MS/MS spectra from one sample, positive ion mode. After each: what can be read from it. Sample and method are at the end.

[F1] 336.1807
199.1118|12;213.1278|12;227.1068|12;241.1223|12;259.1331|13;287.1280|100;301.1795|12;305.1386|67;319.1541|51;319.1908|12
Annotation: Likely formula C18H22O5 ([M+NH4]+, ion C18H26NO5+). Eluted at 9.6 min.

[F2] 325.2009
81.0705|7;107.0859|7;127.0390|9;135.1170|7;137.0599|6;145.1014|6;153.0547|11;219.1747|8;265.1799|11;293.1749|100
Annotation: Assigned ions: 293.1749 C17H25O4+, 153.0547 C8H9O3+. Likely formula C18H28O5 ([M+H]+, ion C18H29O5+). Eluted at 9.7 min.

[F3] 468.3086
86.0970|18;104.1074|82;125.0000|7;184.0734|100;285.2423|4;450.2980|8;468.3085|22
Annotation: Peaks explained: 184.0734 C5H15NO4P+, 104.1074 C5H14NO+, 86.0970 C5H12N+. LPC 14:0, C22H46NO7P, [M+H]+; lysophosphatidylcholine by its class-specific fragments. Eluted at 9.7 min.

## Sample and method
Source given for the study: environmental samples
Instrument: Q Exactive
Preparation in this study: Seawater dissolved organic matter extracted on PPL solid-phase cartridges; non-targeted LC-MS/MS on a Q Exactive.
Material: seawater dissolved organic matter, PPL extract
Extract: PPL solid-phase extraction
Setting: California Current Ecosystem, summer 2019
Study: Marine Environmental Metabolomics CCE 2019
